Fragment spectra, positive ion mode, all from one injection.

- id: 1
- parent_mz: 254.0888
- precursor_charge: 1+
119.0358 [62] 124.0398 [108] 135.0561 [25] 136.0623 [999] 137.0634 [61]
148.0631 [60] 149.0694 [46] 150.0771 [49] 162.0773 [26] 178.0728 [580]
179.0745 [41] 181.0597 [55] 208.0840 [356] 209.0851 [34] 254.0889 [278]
Ion formula C9H12N5O4+; adduct and structure open. Likely class: Imidazopyrimidines. Elutes at 17 s.
Peak formulas, by exact mass: 254.0889 C9H12N5O4+ precursor; 208.0840 C8H10N5O2+; 178.0728 C7H8N5O+; 148.0631 C6H6N5+; 136.0623 C5H6N5+; 124.0398 C6H6NO2+; 119.0358 C5H3N4+

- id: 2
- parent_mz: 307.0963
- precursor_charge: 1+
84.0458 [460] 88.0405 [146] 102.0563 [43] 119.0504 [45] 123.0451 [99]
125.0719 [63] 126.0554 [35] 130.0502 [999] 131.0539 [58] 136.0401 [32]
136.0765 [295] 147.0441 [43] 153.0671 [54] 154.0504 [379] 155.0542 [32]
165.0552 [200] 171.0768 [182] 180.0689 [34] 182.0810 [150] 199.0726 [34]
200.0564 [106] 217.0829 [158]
Ion formula C11H19N2O6S+; adduct and structure open. Elutes at 19 s.
Chance of each structure for C11H18N2O6S [M+H]+: Glutamyl-S-(C3H5)-Cysteine sulfoxide, CC=C[S+]([O-])CC(NC(=O)CCC(N)C(=O)O)C(=O)O, p=25%; something else, p=75%
Peak formulas, by exact mass: 217.0829 C8H13N2O5+; 200.0564 C8H10NO5+; 182.0810 C9H12NO3+; 171.0768 C7H11N2O3+; 165.0552 C9H9O3+; 154.0504 C7H8NO3+; 153.0671 C7H9N2O2+; 147.0441 C9H7O2+; 136.0765 C8H10NO+; 130.0502 C5H8NO3+; 125.0719 C6H9N2O+; 123.0451 C7H7O2+; 119.0504 C8H7O+; 102.0563 C4H8NO2+; 88.0405 C3H6NO2+

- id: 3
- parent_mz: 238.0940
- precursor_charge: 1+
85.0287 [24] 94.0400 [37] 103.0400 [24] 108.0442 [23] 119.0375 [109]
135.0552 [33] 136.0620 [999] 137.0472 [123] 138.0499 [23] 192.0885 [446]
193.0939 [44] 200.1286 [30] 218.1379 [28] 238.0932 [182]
C9H12N5O3+; most likely C9H11N5O3 as [M+H]+. No structure assigned. Elutes at 20 s.
Chance of each structure for C9H11N5O3 [M+H]+: Deoxyeritadenine, Nc1ncnc2c1ncn2CCC(O)C(=O)O, p=45%; 3-(6-aminopurin-9-yl)-2-hydroxy-2-methylpropanoic acid, CC(O)(Cn1cnc2c(N)ncnc21)C(=O)O, p=6%; something else, p=49%
Peak formulas, by exact mass: 238.0932 C9H12N5O3+ precursor; 192.0885 C8H10N5O+; 137.0472 C5H5N4O+; 136.0620 C5H6N5+; 119.0375 C7H5NO+•

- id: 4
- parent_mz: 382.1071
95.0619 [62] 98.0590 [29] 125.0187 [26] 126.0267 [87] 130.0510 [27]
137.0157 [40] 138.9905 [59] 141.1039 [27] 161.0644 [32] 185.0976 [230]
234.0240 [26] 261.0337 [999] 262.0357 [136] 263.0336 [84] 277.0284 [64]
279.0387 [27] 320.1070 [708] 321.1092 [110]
Unknown. Elutes at 25 s.

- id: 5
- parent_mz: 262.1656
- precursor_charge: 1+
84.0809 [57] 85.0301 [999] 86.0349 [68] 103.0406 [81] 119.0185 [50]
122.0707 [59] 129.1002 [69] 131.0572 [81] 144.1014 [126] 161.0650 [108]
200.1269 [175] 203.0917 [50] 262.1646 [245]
CAR 5:0;O, C12H23NO5, [M+H]+; acylcarnitine by its class-specific fragments. Elutes at 25 s.
Peak formulas, by exact mass: 262.1646 C12H24NO5+ precursor; 203.0917 C9H15O5+; 84.0809 C5H10N+

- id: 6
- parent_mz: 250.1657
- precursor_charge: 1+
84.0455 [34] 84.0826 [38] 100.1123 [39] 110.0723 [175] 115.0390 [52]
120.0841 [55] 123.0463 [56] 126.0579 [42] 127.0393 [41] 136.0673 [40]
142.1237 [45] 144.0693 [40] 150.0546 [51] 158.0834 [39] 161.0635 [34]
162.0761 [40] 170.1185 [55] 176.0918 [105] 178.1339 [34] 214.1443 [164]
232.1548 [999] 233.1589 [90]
C11H24NO5+; most likely C11H23NO5 as [M+H]+. No structure assigned. Elutes at 25 s.
Chance of each structure for C11H23NO5 [M+H]+: 3,4,5,6-tetrahydroxy-2-(pentylamino)hexanal, CCCCCNC(C=O)C(O)C(O)C(O)CO, p=17%; CC(C)CCNC(C=O)C(O)C(O)C(O)CO (in silico), p=6%; CC(C)CCNCC1OC(O)(CO)C(O)C1O, p=4%; something else, p=73%
Peak formulas, by exact mass: 232.1548 C11H22NO4+; 214.1443 C11H20NO3+; 176.0918 C7H14NO4+; 170.1185 C9H16NO2+; 142.1237 C8H16NO+; 127.0393 C6H7O3+; 115.0390 C5H7O3+

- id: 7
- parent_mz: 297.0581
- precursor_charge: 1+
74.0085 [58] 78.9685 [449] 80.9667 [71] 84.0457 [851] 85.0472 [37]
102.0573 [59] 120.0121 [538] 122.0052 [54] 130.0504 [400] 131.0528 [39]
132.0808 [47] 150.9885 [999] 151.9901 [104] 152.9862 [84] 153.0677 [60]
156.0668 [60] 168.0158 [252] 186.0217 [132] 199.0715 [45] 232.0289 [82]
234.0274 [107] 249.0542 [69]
C9H17N2O5S2+; most likely C9H16N2O5S2 as [M+H]+. No structure assigned. Elutes at 40 s.
Chance of each structure for C9H16N2O5S2 [M+H]+: CSSCC(NC(=O)CCC(N)C(=O)O)C(=O)O (in silico), p=22%; something else, p=78%
Peak formulas, by exact mass: 249.0542 C8H13N2O5S+; 234.0274 C8H12NO3S2+; 232.0289 C8H10NO5S+; 199.0715 C8H11N2O4+; 168.0158 C4H10NO2S2+; 156.0668 C7H10NO3+; 152.9862 C3H5O5S+; 150.9885 C4H7O2S2+; 132.0808 C9H10N+; 130.0504 C5H8NO3+; 120.0121 C3H6NO2S+; 84.0457 C4H6NO+

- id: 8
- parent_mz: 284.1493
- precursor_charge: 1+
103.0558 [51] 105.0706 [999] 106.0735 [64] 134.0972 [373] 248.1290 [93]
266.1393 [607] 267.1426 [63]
C14H22NO5+; most likely C14H21NO5 as [M+H]+. No structure assigned. Elutes at 42 s.
Chance of each structure for C14H21NO5 [M+H]+: 3,4,5,6-tetrahydroxy-2-(2-phenylethylamino)hexanal, O=CC(NCCc1ccccc1)C(O)C(O)C(O)CO, p=14%; OCC1OC(O)(CNCCc2ccccc2)C(O)C1O (in silico), p=5%; OC1COC(O)(CNCCc2ccccc2)C(O)C1O (in silico), p=5%; OCC1(O)OC(CNCCc2ccccc2)C(O)C1O, p=3%; something else, p=73%
Peak formulas, by exact mass: 266.1393 C14H20NO4+; 248.1290 C14H18NO3+; 134.0972 C9H12N+; 105.0706 C8H9+

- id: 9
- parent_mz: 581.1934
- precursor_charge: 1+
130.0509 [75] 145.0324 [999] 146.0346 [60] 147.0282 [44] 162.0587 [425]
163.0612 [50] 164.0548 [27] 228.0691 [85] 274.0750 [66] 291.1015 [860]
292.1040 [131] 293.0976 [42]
Ion formula C22H37N4O10S2+; adduct and structure open. Likely class: Carboxylic acids and derivatives. Elutes at 47 s.
Peak formulas, by exact mass: 274.0750 C11H16NO5S+; 162.0587 C6H12NO2S+; 145.0324 C6H9O2S+; 130.0509 C5H8NO3+

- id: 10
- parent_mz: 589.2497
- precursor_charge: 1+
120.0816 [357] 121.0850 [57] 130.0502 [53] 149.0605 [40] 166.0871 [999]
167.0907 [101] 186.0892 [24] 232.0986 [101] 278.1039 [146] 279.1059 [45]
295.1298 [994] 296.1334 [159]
Ion formula C28H37N4O10+; adduct and structure open. Likely class: Carboxylic acids and derivatives. Elutes at 89 s.
Peak formulas, by exact mass: 295.1298 C14H19N2O5+; 278.1039 C14H16NO5+; 232.0986 C13H14NO3+; 166.0871 C9H12NO2+; 149.0605 C9H9O2+; 130.0502 C5H8NO3+; 120.0816 C8H10N+

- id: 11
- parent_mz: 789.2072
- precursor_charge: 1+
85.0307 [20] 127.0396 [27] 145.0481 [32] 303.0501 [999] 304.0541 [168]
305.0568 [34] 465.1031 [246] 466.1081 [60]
Ion formula C33H41O22+; adduct and structure open. Likely class: Flavonoids. Elutes at 146 s.
Peak formulas, by exact mass: 465.1031 C21H21O12+; 303.0501 C15H11O7+

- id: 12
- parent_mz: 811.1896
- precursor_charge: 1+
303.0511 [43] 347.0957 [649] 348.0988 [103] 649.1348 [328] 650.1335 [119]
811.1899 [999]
Ion formula C33H40NaO22+; adduct and structure open. Likely class: Flavonoids. Another ion of the same compound would help confirm this. Elutes at 148 s.
Peak formulas, by exact mass: 811.1899 C33H40NaO22+ precursor; 347.0957 C12H20NaO10+; 303.0511 C15H11O7+

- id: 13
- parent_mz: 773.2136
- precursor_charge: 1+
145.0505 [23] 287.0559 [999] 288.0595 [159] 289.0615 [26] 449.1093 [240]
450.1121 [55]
Ion formula C33H41O21+; adduct and structure open. Likely class: Flavonoids. Elutes at 174 s.
Peak formulas, by exact mass: 449.1093 C21H21O11+; 287.0559 C15H11O6+

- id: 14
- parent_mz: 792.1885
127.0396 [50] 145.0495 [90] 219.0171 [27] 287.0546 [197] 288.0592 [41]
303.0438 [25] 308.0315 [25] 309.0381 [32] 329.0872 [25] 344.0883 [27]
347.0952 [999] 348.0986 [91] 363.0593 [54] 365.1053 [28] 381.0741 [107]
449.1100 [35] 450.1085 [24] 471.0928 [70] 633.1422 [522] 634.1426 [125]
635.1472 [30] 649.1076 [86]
Unassigned. Elutes at 175 s.

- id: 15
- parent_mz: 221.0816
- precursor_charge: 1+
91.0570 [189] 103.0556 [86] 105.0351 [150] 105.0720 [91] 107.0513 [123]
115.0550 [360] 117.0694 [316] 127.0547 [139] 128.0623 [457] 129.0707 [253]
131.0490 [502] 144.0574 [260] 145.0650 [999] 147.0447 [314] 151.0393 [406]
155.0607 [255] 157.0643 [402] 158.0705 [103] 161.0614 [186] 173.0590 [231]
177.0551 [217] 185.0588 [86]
Ion formula C12H13O4+; adduct and structure open. Elutes at 184 s.
Peak formulas, by exact mass: 177.0551 C10H9O3+; 151.0393 C8H7O3+; 147.0447 C9H7O2+; 145.0650 C10H9O+; 144.0574 C10H8O+•; 131.0490 C9H7O+; 129.0707 C10H9+; 128.0623 C10H8+•; 127.0547 C10H7+; 117.0694 C9H9+; 115.0550 C9H7+; 103.0556 C8H7+

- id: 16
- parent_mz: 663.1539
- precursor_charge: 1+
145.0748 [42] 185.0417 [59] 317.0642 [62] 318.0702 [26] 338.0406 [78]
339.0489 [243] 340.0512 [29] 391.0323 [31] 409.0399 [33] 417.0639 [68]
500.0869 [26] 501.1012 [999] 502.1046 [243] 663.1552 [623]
[M+Na]+ of C28H32O17: Isorhamnetin-3,7-di-O-glucoside, COc1cc(-c2oc3cc(OC4OC(CO)C(O)C(O)C4O)cc(O)c3c(=O)c2OC2OC(CO)C(O)C(O)C2O)ccc1O, or an isomer much like it. Elutes at 202 s.
Chance of each structure for C28H32O17 [M+Na]+: Isorhamnetin-3,7-di-O-glucoside, COc1cc(-c2oc3cc(OC4OC(CO)C(O)C(O)C4O)cc(O)c3c(=O)c2OC2OC(CO)C(O)C(O)C2O)ccc1O, p=11%; COc1ccc(-c2cc(=O)c3c(O)c(OC4OC(CO)C(O)C(O)C4O)c(O)c(OC4OC(CO)C(O)C(O)C4O)c3o2)cc1, p=5%; COc1cc(-c2oc3cc(O)cc(O)c3c(=O)c2OC2OC(CO)C(O)C(O)C2O)ccc1OC1OC(CO)C(O)C(O)C1O, p=4%; something else, p=80%
Peak formulas, by exact mass: 663.1552 C28H32NaO17+ precursor; 501.1012 C22H22NaO12+; 417.0639 C14H18NaO13+; 339.0489 C16H12NaO7+; 317.0642 C14H14NaO7+

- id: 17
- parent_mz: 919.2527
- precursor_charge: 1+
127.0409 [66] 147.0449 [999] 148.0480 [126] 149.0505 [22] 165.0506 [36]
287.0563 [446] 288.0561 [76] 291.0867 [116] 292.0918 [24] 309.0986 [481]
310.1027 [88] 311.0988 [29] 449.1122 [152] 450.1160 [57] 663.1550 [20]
Ion formula C42H47O23+; adduct and structure open. Elutes at 202 s.
Peak formulas, by exact mass: 449.1122 C21H21O11+; 309.0986 C15H17O7+; 291.0867 C15H15O6+; 287.0563 C15H11O6+; 147.0449 C9H7O2+

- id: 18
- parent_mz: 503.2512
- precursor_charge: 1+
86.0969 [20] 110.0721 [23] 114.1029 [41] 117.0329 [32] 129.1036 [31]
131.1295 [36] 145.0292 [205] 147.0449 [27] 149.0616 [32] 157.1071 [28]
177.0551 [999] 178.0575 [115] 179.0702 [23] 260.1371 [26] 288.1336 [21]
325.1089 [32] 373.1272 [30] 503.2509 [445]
C25H35N4O7+; most likely C25H34N4O7 as [M+H]+. No structure assigned. Elutes at 206 s.
Chance of each structure for C25H34N4O7 [M+H]+: COc1cc(C(O)C(CO)Oc2ccc(C=CC(=O)NCCCCNC(=N)N)cc2OC)ccc1O (in silico), p=20%; something else, p=80%
Peak formulas, by exact mass: 503.2509 C25H35N4O7+ precursor; 177.0551 C10H9O3+; 145.0292 C9H5O2+; 114.1029 C5H12N3+

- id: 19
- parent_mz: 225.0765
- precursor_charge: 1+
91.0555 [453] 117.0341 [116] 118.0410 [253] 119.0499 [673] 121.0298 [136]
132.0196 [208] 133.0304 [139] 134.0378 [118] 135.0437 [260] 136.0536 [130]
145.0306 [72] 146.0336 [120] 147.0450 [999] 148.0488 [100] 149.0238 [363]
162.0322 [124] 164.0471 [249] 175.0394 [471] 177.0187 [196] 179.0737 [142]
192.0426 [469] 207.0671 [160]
[M+H]+ of C11H12O5. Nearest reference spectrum Sinapic acid, COc1cc(C=CC(=O)O)cc(OC)c1O; the fit is partial, so an isomer is as likely. Elutes at 220 s.
Peak formulas, by exact mass: 207.0671 C11H11O4+; 192.0426 C10H8O4+•; 177.0187 C9H5O4+; 175.0394 C10H7O3+; 164.0471 C9H8O3+•; 162.0322 C9H6O3+•; 149.0238 C8H5O3+; 147.0450 C9H7O2+; 135.0437 C8H7O2+; 121.0298 C7H5O2+; 119.0499 C8H7O+; 118.0410 C8H6O+•; 117.0341 C8H5O+; 91.0555 C7H7+

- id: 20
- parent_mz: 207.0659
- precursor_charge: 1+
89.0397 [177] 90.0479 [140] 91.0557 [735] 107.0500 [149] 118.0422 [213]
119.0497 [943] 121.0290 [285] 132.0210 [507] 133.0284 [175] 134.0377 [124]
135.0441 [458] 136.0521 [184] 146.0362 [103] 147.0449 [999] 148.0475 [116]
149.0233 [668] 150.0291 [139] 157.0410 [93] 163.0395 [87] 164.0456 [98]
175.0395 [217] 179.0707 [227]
Ion formula C11H11O4+; adduct and structure open. Elutes at 228 s.
Peak formulas, by exact mass: 179.0707 C10H11O3+; 175.0395 C10H7O3+; 163.0395 C9H7O3+; 149.0233 C8H5O3+; 147.0449 C9H7O2+; 146.0362 C9H6O2+•; 136.0521 C8H8O2+•; 135.0441 C8H7O2+; 134.0377 C8H6O2+•; 133.0284 C8H5O2+; 121.0290 C7H5O2+; 119.0497 C8H7O+; 118.0422 C8H6O+•; 107.0500 C7H7O+; 89.0397 C7H5+

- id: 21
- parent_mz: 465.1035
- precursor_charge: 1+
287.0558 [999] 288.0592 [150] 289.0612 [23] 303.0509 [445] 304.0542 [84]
Ion formula C21H21O12+; adduct and structure open. Elutes at 243 s.
Peak formulas, by exact mass: 303.0509 C15H11O7+; 287.0558 C15H11O6+

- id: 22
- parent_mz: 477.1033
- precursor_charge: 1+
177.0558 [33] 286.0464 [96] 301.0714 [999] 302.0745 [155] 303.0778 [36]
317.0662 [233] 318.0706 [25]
C22H21O12+; most likely C22H20O12 as [M+H]+. No structure assigned. Likely class: Flavonoids. Elutes at 249 s.
Peak formulas, by exact mass: 317.0662 C16H13O7+; 301.0714 C16H13O6+

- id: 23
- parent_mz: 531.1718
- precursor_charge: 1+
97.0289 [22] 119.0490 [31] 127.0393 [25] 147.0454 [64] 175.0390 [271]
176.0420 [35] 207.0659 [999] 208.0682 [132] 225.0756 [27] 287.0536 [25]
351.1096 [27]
Ion formula C23H31O14+; adduct and structure open. Elutes at 251 s.
Peak formulas, by exact mass: 207.0659 C11H11O4+; 175.0390 C10H7O3+; 147.0454 C9H7O2+

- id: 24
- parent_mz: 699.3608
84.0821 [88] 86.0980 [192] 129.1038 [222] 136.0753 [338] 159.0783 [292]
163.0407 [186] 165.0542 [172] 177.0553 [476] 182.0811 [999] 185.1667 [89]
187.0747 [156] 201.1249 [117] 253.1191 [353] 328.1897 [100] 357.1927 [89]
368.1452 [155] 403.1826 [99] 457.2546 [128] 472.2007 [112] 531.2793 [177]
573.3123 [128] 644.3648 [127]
No annotation. Elutes at 252 s.

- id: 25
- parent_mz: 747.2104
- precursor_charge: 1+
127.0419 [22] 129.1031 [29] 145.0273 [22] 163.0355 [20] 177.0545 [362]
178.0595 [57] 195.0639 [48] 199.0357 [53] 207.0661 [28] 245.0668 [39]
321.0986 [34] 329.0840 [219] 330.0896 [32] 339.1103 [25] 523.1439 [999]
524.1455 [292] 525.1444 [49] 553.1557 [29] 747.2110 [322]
C33H40NaO18+; most likely C33H40O18 as [M+Na]+. No structure assigned. Elutes at 255 s.
Chance of each structure for C33H40O18 [M+Na]+: 2-Feruloyl-1-sinapoylgentiobiose, COc1cc(C=CC(=O)OC2C(OC(=O)C=Cc3cc(OC)c(O)c(OC)c3)OC(COC3OC(CO)C(O)C(O)C3O)C(O)C2O)ccc1O, p=14%; something else, p=86%
Peak formulas, by exact mass: 747.2110 C33H40NaO18+ precursor; 525.1444 C18H30NaO16+; 523.1439 C22H28NaO13+; 329.0840 C21H13O4+; 195.0639 C8H12NaO4+; 177.0545 C10H9O3+

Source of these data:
Source given for the study: food metagenome
MS platform: maXis
Method: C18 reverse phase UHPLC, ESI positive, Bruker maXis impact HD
Food category: food_source_plant
Extract: ethanol-water (19:1)
Material: Mushrooms_cooked_from_fresh_NS_as_to_fat_added_in_cooking
Setting: solid material, frozen
Title: GFOP - Food - Beverage - Data set 1
Keywords: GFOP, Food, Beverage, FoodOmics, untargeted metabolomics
